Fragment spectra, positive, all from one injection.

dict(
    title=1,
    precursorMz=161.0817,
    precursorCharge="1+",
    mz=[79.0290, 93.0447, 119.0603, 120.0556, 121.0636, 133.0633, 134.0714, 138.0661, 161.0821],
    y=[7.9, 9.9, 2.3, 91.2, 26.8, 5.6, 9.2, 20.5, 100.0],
    ion=["C4H3N2+ (C4H6N2 lost)", "C5H5N2+ (C3H4N2 lost)", "", "C6H6N3+ (C2H3N lost)", "C6H7N3+•", "", "C7H8N3+ (HCN lost)", "", "C8H9N4+ precursor"]
)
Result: Composition C8H9N4+; not identified further. RT = 551 s

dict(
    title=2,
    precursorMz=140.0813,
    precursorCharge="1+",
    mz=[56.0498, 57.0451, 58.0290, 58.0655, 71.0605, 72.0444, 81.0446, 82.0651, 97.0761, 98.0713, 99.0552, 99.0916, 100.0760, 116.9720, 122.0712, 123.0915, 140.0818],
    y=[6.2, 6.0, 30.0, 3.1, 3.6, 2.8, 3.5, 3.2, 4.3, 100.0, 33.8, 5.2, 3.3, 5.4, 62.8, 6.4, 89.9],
    ion=["C3H6N+ (C3H4N2O lost)", "C2H5N2+ (C4H5NO lost)", "C2H4NO+ (C4H6N2 lost)", "", "", "", "", "", "C5H9N2+ (HNCO lost)", "C4H8N3+ (C2H2O lost)", "C4H7N2O+ (C2H3N lost)", "", "", "", "C6H8N3+ (H2O lost)", "", "C6H10N3O+ precursor"]
)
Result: Composition C6H10N3O+; not identified further. RT = 551 s

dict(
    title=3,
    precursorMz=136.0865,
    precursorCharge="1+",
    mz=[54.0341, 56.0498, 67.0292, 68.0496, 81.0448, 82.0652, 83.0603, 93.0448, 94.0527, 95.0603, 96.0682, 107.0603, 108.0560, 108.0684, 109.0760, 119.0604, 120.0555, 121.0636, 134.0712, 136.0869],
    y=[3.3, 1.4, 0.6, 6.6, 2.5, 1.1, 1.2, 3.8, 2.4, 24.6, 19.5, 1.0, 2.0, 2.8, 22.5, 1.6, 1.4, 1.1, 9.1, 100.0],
    ion=["C3H4N+ (C4H6N2 lost)", "C3H6N+ (C4H4N2 lost)", "", "C4H6N+ (C3H4N2 lost)", "C4H5N2+ (C3H5N lost)", "C5H8N+ (C2H2N2 lost)", "C4H7N2+ (C3H3N lost)", "C5H5N2+ (C2H5N lost)", "", "C5H7N2+ (C2H3N lost)", "", "C6H7N2+ (CH3N lost)", "C5H6N3+ (C2H4 lost)", "C6H8N2+•", "C6H9N2+ (HCN lost)", "C7H7N2+ (NH3 lost)", "C6H6N3+ (CH4 lost)", "", "", "C7H10N3+ precursor"]
)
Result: Composition C7H10N3+; not identified further. RT = 552 s

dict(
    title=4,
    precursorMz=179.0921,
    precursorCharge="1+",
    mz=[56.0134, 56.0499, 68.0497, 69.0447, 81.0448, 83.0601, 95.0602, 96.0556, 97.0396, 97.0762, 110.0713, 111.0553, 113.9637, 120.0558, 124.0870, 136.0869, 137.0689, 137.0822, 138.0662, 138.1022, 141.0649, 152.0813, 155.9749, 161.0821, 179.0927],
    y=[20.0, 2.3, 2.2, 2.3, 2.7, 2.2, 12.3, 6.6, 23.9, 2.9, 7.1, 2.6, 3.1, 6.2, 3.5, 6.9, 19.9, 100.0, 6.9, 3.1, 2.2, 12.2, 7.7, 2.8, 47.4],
    ion=["C2H2NO+", "", "", "", "", "", "C5H7N2+ (C3H4N2O lost)", "C4H6N3+ (C4H5NO lost)", "C4H5N2O+ (C4H6N2 lost)", "", "C5H8N3+ (C3H3NO lost)", "", "", "C6H6N3+ (C2H5NO lost)", "", "C7H10N3+ (HNCO lost)", "", "C6H9N4+ (C2H2O lost)", "C6H8N3O+ (C2H3N lost)", "", "", "C7H10N3O+ (HCN lost)", "", "", "C8H11N4O+ precursor"]
)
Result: Tentative composition C8H11N4O+. RT = 552 s

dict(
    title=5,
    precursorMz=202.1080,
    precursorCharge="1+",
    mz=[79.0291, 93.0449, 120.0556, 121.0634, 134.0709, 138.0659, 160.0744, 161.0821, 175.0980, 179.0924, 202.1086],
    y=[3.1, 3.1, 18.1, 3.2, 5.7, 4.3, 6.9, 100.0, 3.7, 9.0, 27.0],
    ion=["", "", "C6H6N3+ (C4H6N2 lost)", "", "C7H8N3+ (C3H4N2 lost)", "", "", "C8H9N4+ (C2H3N lost)", "", "", "C10H12N5+ precursor"]
)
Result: Composition C10H12N5+; not identified further. RT = 554 s

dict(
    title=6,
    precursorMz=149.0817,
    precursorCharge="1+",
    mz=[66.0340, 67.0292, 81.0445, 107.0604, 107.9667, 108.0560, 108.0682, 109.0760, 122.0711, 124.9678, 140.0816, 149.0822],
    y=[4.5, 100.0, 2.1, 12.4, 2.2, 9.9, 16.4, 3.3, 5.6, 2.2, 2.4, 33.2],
    ion=["C4H4N+ (C3H5N3 lost)", "C3H3N2+ (C4H6N2 lost)", "", "C6H7N2+ (CH2N2 lost)", "", "C5H6N3+ (C2H3N lost)", "C6H8N2+•", "", "C6H8N3+ (HCN lost)", "", "", "C7H9N4+ precursor"]
)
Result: Composition C7H9N4+; not identified further. RT = 554 s

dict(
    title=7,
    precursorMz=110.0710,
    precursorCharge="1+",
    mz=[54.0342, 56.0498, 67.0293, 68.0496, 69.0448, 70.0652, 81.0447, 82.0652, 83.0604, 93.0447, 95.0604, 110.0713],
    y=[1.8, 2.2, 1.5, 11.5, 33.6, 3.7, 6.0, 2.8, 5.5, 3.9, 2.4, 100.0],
    ion=["C3H4N+ (C2H4N2 lost)", "C3H6N+ (C2H2N2 lost)", "C3H3N2+ (C2H5N lost)", "C4H6N+ (CH2N2 lost)", "C3H5N2+ (C2H3N lost)", "C4H8N+ (CN2 lost)", "C4H5N2+ (CH3N lost)", "", "C4H7N2+ (HCN lost)", "C5H5N2+ (NH3 lost)", "", "C5H8N3+ precursor"]
)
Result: Composition C5H8N3+; not identified further. RT = 555 s

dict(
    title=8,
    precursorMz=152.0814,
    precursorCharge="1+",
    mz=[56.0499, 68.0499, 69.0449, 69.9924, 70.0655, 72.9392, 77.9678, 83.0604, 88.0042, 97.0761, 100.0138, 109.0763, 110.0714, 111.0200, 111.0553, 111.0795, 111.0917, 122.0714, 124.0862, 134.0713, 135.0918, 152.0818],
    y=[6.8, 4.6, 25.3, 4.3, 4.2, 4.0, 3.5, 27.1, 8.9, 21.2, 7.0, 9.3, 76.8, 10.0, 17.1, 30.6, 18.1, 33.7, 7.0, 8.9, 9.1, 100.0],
    ion=["C3H6N+ (C4H4N2O lost)", "C4H6N+ (C3H4N2O lost)", "C3H5N2+ (C4H5NO lost)", "", "C4H8N+ (C3H2N2O lost)", "", "", "C4H7N2+ (C3H3NO lost)", "", "C5H9N2+ (C2HNO lost)", "", "C6H9N2+ (HNCO lost)", "C5H8N3+ (C2H2O lost)", "", "C5H7N2O+ (C2H3N lost)", "", "", "C6H8N3+ (CH2O lost)", "C6H10N3+ (CO lost)", "C7H8N3+ (H2O lost)", "", "C7H10N3O+ precursor"]
)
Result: Composition C7H10N3O+; not identified further. RT = 556 s

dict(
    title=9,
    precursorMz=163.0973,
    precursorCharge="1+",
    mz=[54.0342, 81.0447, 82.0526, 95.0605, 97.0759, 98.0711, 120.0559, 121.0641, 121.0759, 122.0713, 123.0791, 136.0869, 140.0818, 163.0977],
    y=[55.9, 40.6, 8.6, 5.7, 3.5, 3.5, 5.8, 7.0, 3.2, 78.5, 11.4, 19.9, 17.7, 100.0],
    ion=["C3H4N+", "C4H5N2+ (C4H6N2 lost)", "", "C5H7N2+ (C3H4N2 lost)", "C5H9N2+ (C3H2N2 lost)", "C4H8N3+ (C4H3N lost)", "C6H6N3+ (C2H5N lost)", "", "C7H9N2+ (CH2N2 lost)", "C6H8N3+ (C2H3N lost)", "C6H9N3+•", "C7H10N3+ (HCN lost)", "", "C8H11N4+ precursor"]
)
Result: Composition C8H11N4+; not identified further. RT = 557 s

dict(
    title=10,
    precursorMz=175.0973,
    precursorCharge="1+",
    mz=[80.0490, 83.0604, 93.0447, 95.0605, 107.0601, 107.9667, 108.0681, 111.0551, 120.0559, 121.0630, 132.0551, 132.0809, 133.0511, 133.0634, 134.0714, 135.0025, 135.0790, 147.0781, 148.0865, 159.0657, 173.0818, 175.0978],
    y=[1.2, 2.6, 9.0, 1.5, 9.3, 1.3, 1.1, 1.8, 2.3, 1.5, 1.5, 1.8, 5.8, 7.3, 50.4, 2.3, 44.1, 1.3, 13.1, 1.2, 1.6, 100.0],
    ion=["", "C4H7N2+ (C5H4N2 lost)", "C5H5N2+ (C4H6N2 lost)", "", "C6H7N2+ (C3H4N2 lost)", "", "", "", "C6H6N3+ (C3H5N lost)", "", "", "", "C6H5N4+ (C3H6 lost)", "C7H7N3+•", "C7H8N3+ (C2H3N lost)", "", "C7H9N3+•", "", "C8H10N3+ (HCN lost)", "", "", "C9H11N4+ precursor"]
)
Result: Composition C9H11N4+; not identified further. RT = 557 s

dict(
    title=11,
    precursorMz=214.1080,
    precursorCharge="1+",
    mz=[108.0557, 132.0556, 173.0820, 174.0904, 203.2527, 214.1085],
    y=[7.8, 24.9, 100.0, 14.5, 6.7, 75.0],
    ion=["C5H6N3+", "C7H6N3+ (C4H6N2 lost)", "C9H9N4+ (C2H3N lost)", "C9H10N4+•", "", "C11H12N5+ precursor"]
)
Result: Composition C11H12N5+; not identified further. RT = 557 s

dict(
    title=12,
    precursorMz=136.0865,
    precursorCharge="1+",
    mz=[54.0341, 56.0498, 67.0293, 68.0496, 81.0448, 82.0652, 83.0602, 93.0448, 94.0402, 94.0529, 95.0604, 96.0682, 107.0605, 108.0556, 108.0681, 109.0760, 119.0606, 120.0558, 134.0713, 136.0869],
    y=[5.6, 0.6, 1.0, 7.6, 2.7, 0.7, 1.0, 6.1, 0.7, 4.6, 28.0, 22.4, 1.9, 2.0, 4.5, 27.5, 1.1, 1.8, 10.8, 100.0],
    ion=["C3H4N+ (C4H6N2 lost)", "", "", "C4H6N+ (C3H4N2 lost)", "C4H5N2+ (C3H5N lost)", "", "", "C5H5N2+ (C2H5N lost)", "", "C5H6N2+•", "C5H7N2+ (C2H3N lost)", "", "C6H7N2+ (CH3N lost)", "C5H6N3+ (C2H4 lost)", "C6H8N2+•", "C6H9N2+ (HCN lost)", "", "C6H6N3+ (CH4 lost)", "", "C7H10N3+ precursor"]
)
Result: Composition C7H10N3+; not identified further. RT = 557 s

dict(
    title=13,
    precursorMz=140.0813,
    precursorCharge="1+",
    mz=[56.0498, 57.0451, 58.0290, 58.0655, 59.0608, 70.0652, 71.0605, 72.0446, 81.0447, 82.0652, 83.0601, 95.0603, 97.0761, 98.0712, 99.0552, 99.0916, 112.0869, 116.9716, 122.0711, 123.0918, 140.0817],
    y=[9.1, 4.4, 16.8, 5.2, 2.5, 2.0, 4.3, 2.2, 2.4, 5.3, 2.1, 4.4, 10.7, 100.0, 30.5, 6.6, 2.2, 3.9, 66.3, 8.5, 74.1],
    ion=["C3H6N+ (C3H4N2O lost)", "C2H5N2+ (C4H5NO lost)", "C2H4NO+ (C4H6N2 lost)", "C3H8N+ (C3H2N2O lost)", "", "", "C3H7N2+ (C3H3NO lost)", "", "", "C5H8N+ (CH2N2O lost)", "", "C5H7N2+ (CH3NO lost)", "C5H9N2+ (HNCO lost)", "C4H8N3+ (C2H2O lost)", "C4H7N2O+ (C2H3N lost)", "", "", "", "C6H8N3+ (H2O lost)", "", "C6H10N3O+ precursor"]
)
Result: Composition C6H10N3O+; not identified further. RT = 558 s

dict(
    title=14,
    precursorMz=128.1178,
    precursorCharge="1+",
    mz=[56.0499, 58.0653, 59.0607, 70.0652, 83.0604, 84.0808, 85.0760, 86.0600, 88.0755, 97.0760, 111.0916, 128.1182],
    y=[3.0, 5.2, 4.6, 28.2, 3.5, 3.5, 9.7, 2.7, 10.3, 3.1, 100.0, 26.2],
    ion=["", "C3H8N+ (C3H6N2 lost)", "C2H7N2+ (C4H7N lost)", "C4H8N+ (C2H6N2 lost)", "", "", "C4H9N2+ (C2H5N lost)", "", "", "", "C6H11N2+ (NH3 lost)", "C6H14N3+ precursor"]
)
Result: Composition C6H14N3+; not identified further. RT = 558 s.
Chance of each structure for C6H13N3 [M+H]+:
- (2-methyl-1,4,5,6-tetrahydropyrimidin-6-yl)methanamine, CC1=NCCC(CN)N1, p=0.12
- 3-(3-aminopropylamino)propanenitrile, N#CCCNCCCN, p=0.06
- not listed, p=0.82

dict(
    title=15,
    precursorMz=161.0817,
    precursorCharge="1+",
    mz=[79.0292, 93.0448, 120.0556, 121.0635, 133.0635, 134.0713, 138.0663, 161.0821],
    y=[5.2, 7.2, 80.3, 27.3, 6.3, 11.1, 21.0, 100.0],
    ion=["C4H3N2+ (C4H6N2 lost)", "C5H5N2+ (C3H4N2 lost)", "C6H6N3+ (C2H3N lost)", "C6H7N3+•", "", "C7H8N3+ (HCN lost)", "", "C8H9N4+ precursor"]
)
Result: Composition C8H9N4+; not identified further. RT = 559 s

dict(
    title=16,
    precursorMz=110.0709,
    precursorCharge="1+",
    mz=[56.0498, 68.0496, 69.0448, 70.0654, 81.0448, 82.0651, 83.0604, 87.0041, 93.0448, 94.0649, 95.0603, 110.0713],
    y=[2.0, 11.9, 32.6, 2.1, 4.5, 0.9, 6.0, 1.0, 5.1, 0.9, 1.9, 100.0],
    ion=["C3H6N+ (C2H2N2 lost)", "C4H6N+ (CH2N2 lost)", "C3H5N2+ (C2H3N lost)", "C4H8N+ (CN2 lost)", "C4H5N2+ (CH3N lost)", "", "C4H7N2+ (HCN lost)", "", "C5H5N2+ (NH3 lost)", "", "", "C5H8N3+ precursor"]
)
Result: Composition C5H8N3+; not identified further. RT = 562 s

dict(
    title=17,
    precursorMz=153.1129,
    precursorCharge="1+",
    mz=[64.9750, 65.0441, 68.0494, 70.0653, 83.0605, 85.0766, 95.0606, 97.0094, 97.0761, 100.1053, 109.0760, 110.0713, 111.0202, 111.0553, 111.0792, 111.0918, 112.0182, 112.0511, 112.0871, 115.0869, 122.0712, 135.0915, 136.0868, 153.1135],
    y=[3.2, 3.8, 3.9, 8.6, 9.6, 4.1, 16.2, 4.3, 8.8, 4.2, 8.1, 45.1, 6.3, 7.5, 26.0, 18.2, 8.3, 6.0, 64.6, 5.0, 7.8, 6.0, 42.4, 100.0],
    ion=["", "", "C4H6N+ (C3H7N3 lost)", "C4H8N+ (C3H5N3 lost)", "C4H7N2+ (C3H6N2 lost)", "C4H9N2+ (C3H4N2 lost)", "C5H7N2+ (C2H6N2 lost)", "", "C5H9N2+ (C2H4N2 lost)", "", "C6H9N2+ (CH4N2 lost)", "C5H8N3+ (C2H5N lost)", "", "", "", "C6H11N2+ (CH2N2 lost)", "", "", "C5H10N3+ (C2H3N lost)", "", "C6H8N3+ (CH5N lost)", "", "C7H10N3+ (NH3 lost)", "C7H13N4+ precursor"]
)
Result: Composition C7H13N4+; not identified further. RT = 562 s

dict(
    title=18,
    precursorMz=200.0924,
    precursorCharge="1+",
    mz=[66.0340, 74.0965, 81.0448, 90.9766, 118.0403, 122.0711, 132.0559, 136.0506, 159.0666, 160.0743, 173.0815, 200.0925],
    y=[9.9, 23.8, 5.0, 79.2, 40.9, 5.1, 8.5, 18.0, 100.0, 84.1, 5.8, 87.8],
    ion=["C4H4N+", "", "C4H5N2+", "", "C6H4N3+ (C4H6N2 lost)", "C6H8N3+ (C4H2N2 lost)", "C7H6N3+ (C3H4N2 lost)", "", "C8H7N4+ (C2H3N lost)", "C8H8N4+•", "C9H9N4+ (HCN lost)", "C10H10N5+ precursor"]
)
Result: Composition C10H10N5+; not identified further. RT = 563 s

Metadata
Sample origin: Ceratotherium simum
Acquired on: Q Exactive
Method: LC-MS/MS, Q Exactive, DDA
Extract: 50% methanol
Material: feces
Study: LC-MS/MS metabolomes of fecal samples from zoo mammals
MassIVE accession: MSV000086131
